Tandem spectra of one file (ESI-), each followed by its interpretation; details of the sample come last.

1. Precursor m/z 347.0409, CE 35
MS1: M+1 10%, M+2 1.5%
78.9584|100 <O3P- metaphosphate>
96.9690|45 <H2O4P- dihydrogen phosphate>
347.0381|41 <C10H12N4O8P- precursor>
135.0304|28 <C5H3N4O- (piece *n1cnc2c(=O)[nH]cnc21)>
211.0003|7 <C5H8O7P- (piece *C1OC(COP(=O)(O)O)C(O)C1O)>
150.9793|4 <C3H4O5P->
92.0248|3 <C4H2N3->
138.9792|3 <C2H4O5P->
173.8701|2
Call: C10H13N4O8P, seen as [M-H]-. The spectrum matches Inosine-5'-monophosphate, O=c1[nH]cnc2c1ncn2C1OC(COP(=O)(O)O)C(O)C1O (MSI level 2). RT 2.5 min.

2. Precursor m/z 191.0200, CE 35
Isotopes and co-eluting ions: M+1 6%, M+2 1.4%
111.0080|100 <C5H3O3- (CH4O4 lost)>
87.0082|44 <C3H3O3->
102.9481|34
85.0289|21 <C4H5O2->
191.0186|10 <C6H7O7- precursor>
146.9378|6
129.0187|4 <C5H5O4- (CH2O3 lost)>
100.9325|3
162.8922|2
146.8975|2
Call: [M-H]-, C6H8O7, O=C(O)CC(O)(CC(=O)O)C(=O)O, Citric acid [level 2]. Class: Carboxylic acids and derivatives. RT 2.5 min.

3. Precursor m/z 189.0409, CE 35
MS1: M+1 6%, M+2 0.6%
129.0186|100 <C5H5O4- (C2H4O2 lost)>
99.0081|53 <C4H3O3- (C3H6O3 lost)>
189.0394|29 <C7H9O6- precursor>
174.0160|24 <C6H6O6-•>
113.9951|15 <C4H2O4-•>
86.0002|11
160.8918|5
98.0001|5
144.8968|5
96.9925|4 <C4HO3- (C3H8O3 lost)>
101.0047|4
68.9975|3
71.0133|3
78.0473|3
117.9091|3
Call: Ion formula C7H9O6-; adduct and structure open. RT 2.3 min.

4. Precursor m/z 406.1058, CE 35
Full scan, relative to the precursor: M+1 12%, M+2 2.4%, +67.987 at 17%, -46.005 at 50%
231.0187|100 <C9H6F3N2S->
185.0134|47 <C7H7NO3S-•>
187.0290|12
203.0239|11
145.9298|9
101.9402|6
89.9404|5
314.0913|4 <C14H15F3N3S- (C2H4O4 lost)>
87.9247|4
316.1072|3
96.9595|3
184.9771|3
182.9979|2
230.9827|2
Call: Precursor ion composition C16H19F3N3O4S-; no structure assigned. RT 2.4 min.

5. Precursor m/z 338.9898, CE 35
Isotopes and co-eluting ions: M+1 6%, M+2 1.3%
96.9690|100 <H2O4P->
78.9584|41 <O3P->
241.0106|15 <C6H10O8P- (H3PO4 lost)>
338.9869|14 <C6H13O12P2- precursor>
158.9244|8
176.9348|4
138.9793|3
150.9792|3
222.9999|3
Call: Likely formula C6H14O12P2 ([M-H]-, ion C6H13O12P2-). Class: Organooxygen compounds. RT 2.5 min.
Chance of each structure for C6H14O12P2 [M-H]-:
- Fosfructose, O=P(O)(O)OCC1OC(O)(COP(=O)(O)O)C(O)C1O 30%
- 1,6-di-O-phosphono-fructose, O=C(COP(=O)(O)O)C(O)C(O)C(O)COP(=O)(O)O 14%
- Fructose 2,6-bisphosphate, O=P(O)(O)OCC1OC(CO)(OP(=O)(O)O)C(O)C1O 13%
- none of these 43%

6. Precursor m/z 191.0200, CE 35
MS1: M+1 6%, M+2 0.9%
111.0080|100 <C5H3O3- (CH4O4 lost)>
87.0081|43 <C3H3O3->
85.0289|23 <C4H5O2->
191.0187|14 <C6H7O7- precursor>
102.9481|12
129.0185|5 <C5H5O4- (CH2O3 lost)>
146.9377|2
Call: Level 2: Citric acid | C6H8O7 | [M-H]- | O=C(O)CC(O)(CC(=O)O)C(=O)O. (Organic acids and derivatives > Carboxylic acids and derivatives). RT 2.4 min.

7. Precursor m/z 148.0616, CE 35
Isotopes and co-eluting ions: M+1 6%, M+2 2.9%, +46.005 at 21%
120.0659|100 <C4H10NO3- (CO lost)>
70.0291|56 <C3H4NO- (C2H6O3 lost)>
130.0501|21 <C5H8NO3- (H2O lost)>
148.0600|15 <C5H10NO4- precursor>
103.1218|15
96.0133|14
55.0170|13
Call: Ion formula probably C5H10NO4-. RT 2.4 min.
Chance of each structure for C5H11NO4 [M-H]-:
- N-[1,3-dihydroxy-2-(hydroxymethyl)propan-2-yl]formamide, O=CNC(CO)(CO)CO 36%
- N-(2,3,4-trihydroxybutyl)formamide, O=CNCC(O)C(O)CO 10%
- N-(1,3,4-trihydroxybutan-2-yl)formamide, O=CNC(CO)C(O)CO 4%
- none of these 50%

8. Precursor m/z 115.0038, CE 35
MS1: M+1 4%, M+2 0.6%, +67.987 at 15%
71.0133|100 <C3H3O2- (CO2 lost)>
97.9307|84
115.0029|29 <C4H3O4- precursor>
55.9764|4
53.0721|4
Call: Ion formula C4H3O4-; adduct and structure open. May be an in-source fragment. RT 2.5 min.

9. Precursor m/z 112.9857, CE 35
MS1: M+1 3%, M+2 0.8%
68.9952|100 <CF3- (CO2 lost)>
112.9845|25 <C2F3O2- precursor>
84.9899|11 <CF3O- (CO lost)>
Call: Ion formula C2F3O2-; adduct and structure open. RT 2.5 min.

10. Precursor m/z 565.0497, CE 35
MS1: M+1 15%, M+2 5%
323.0269|100 <C9H12N2O9P->
565.0451|67 <C15H23N2O17P2- precursor>
78.9584|48 <O3P->
96.9690|29 <H2O4P->
241.0107|14 <C6H10O8P->
158.9245|13
211.0003|11 <C5H8O7P->
384.9825|9 <C9H11N2O11P2->
272.9559|9
111.0193|7 <C4H3N2O2->
280.0214|6 <C8H11NO8P->
320.9766|5 <C6H11O11P2->
138.9793|3 <C2H4O5P->
150.9795|3 <C3H4O5P->
305.0161|2 <C9H10N2O8P->
402.9921|2 <C9H13N2O12P2->
192.9895|2 <C5H6O6P->
176.9348|2
Call: [M-H]- of Uridine diphosphate glucose (C15H24N2O17P2); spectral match. O=P(O)(OC1OC(CO)C(O)C(O)C1O)OP(=O)(O)OCC1OC(n2ccc(O)nc2=O)C(O)C1O Isomers are not excluded. RT 2.5 min.

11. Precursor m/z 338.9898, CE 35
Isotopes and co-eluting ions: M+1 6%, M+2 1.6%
96.9690|100 <H2O4P->
78.9585|43 <O3P->
338.9871|17 <C6H13O12P2- precursor>
241.0107|14 <C6H10O8P- (H3PO4 lost)>
158.9244|8
176.9349|6
138.9794|4 <C2H4O5P->
150.9794|3
Call: Likely formula C6H14O12P2 ([M-H]-, ion C6H13O12P2-). Class: Organooxygen compounds. RT 2.4 min.
Chance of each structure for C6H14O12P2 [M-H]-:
- Fosfructose, O=P(O)(O)OCC1OC(O)(COP(=O)(O)O)C(O)C1O 30%
- 1,6-di-O-phosphono-fructose, O=C(COP(=O)(O)O)C(O)C(O)C(O)COP(=O)(O)O 14%
- Fructose 2,6-bisphosphate, O=P(O)(O)OCC1OC(CO)(OP(=O)(O)O)C(O)C1O 13%
- none of these 43%

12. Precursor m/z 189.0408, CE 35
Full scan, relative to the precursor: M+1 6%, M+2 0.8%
129.0185|100 <C5H5O4- (C2H4O2 lost)>
99.0081|52 <C4H3O3- (C3H6O3 lost)>
189.0394|27 <C7H9O6- precursor>
174.0157|24 <C6H6O6-•>
86.0002|13
113.9951|13 <C4H2O4-•>
160.8915|11
100.9525|10
101.0045|9
144.8969|8
71.0132|4 <C3H3O2->
68.9976|4 <C3HO2->
79.9354|4
100.9328|4
98.0001|4
142.9233|4
89.9747|4
53.0432|3
Call: Ion formula C7H9O6-; adduct and structure open. RT 2.4 min.

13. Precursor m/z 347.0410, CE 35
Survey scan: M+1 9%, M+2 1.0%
78.9584|100 <O3P- metaphosphate>
96.9690|45 <H2O4P- dihydrogen phosphate>
347.0381|43 <C10H12N4O8P- precursor>
135.0304|27 <C5H3N4O- (piece *n1cnc2c(=O)[nH]cnc21)>
211.0002|7 <C5H8O7P- (piece *C1OC(COP(=O)(O)O)C(O)C1O)>
150.9793|6 <C3H4O5P->
173.8703|4
92.0248|3 <C4H2N3->
138.9792|2 <C2H4O5P->
Call: Putatively Inosine-5'-monophosphate (C10H13N4O8P, [M-H]-): O=c1[nH]cnc2c1ncn2C1OC(COP(=O)(O)O)C(O)C1O. RT 2.4 min.

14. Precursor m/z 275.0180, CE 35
96.9689|100 <H2O4P->
78.9584|61 <O3P->
101.9403|35
275.0159|28 <C6H12O10P- precursor>
145.9299|26
177.0393|10 <C6H9O6- (H3PO4 lost)>
99.0081|7 <C4H3O3->
257.0052|7 <C6H10O9P- (H2O lost)>
129.0183|6 <C5H5O4->
195.0495|4
71.0133|4
128.0344|3
142.9651|3
170.9600|3
116.9276|2
75.0081|2
Call: Ion formula C6H12O10P-; adduct and structure open. Class: Organooxygen compounds. RT 2.5 min.

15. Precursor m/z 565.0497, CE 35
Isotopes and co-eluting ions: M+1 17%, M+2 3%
323.0269|100 <C9H12N2O9P->
565.0450|68 <C15H23N2O17P2- precursor>
78.9584|51 <O3P->
96.9690|30 <H2O4P->
158.9244|13
241.0105|13 <C6H10O8P->
211.0000|9 <C5H8O7P->
384.9825|9 <C9H11N2O11P2->
272.9555|8 <C5H7O9P2->
111.0192|8 <C4H3N2O2->
280.0217|6 <C8H11NO8P->
320.9764|5 <C6H11O11P2->
138.9791|4 <C2H4O5P->
150.9792|3 <C3H4O5P->
402.9923|3 <C9H13N2O12P2->
305.0160|2 <C9H10N2O8P->
Call: Putatively Uridine diphosphate glucose (C15H24N2O17P2, [M-H]-): O=c1nc(O)ccn1C1OC(COP(=O)(O)OP(=O)(O)OC2OC(CO)C(O)C(O)C2O)C(O)C1O No standard was run, so an isomer is possible. RT 2.4 min.

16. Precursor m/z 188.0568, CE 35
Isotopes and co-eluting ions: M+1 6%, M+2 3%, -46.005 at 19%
102.0554|100 <C4H8NO2- (C3H2O3 lost)>
128.0344|79 <C5H6NO3- (C2H4O2 lost)>
88.0399|73 <C3H6NO2->
141.8671|71
130.0503|66 <C5H8NO3- (C2H2O2 lost)>
143.8980|33
159.8779|24
188.0553|22 <C7H10NO5- precursor>
100.0760|22 <C5H10NO- (C2O4 lost)>
144.0652|20 <C6H10NO3- (CO2 lost)>
159.8931|19
170.0444|18 <C7H8NO4- (H2O lost)>
149.8153|14
75.9586|10
Call: Ion formula C7H10NO5-; adduct and structure open. Class: Carboxylic acids and derivatives. RT 2.4 min.

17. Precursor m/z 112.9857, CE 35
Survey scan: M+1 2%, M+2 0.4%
68.9952|100 <CF3- (CO2 lost)>
84.9900|22 <CF3O- (CO lost)>
112.9844|13 <C2F3O2- precursor>
61.9992|10
Call: Ion formula C2F3O2-; adduct and structure open. RT 2.4 min.

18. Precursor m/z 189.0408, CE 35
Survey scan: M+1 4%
129.0185|100 <C5H5O4- (C2H4O2 lost)>
99.0082|63 <C4H3O3- (C3H6O3 lost)>
189.0391|32 <C7H9O6- precursor>
100.9527|28
174.0157|24 <C6H6O6-•>
144.8968|19
160.8915|19
86.0002|18
101.0043|15
142.9353|11
100.9325|10
162.1473|9
77.9509|8
124.0076|8
113.9947|8
61.9163|7
98.0064|7
Call: Ion formula C7H9O6-; adduct and structure open. RT 2.5 min.

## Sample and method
Organism or sample type: Homo sapiens
MS platform: Thermo Fusion Tribrid Orbitrap
Preparation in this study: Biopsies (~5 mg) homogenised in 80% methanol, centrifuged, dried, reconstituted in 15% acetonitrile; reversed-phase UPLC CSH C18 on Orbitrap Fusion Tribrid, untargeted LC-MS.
Material: colon biopsy
Treatment: before FMT-AID
Clinical group: ulcerative colitis
Sample: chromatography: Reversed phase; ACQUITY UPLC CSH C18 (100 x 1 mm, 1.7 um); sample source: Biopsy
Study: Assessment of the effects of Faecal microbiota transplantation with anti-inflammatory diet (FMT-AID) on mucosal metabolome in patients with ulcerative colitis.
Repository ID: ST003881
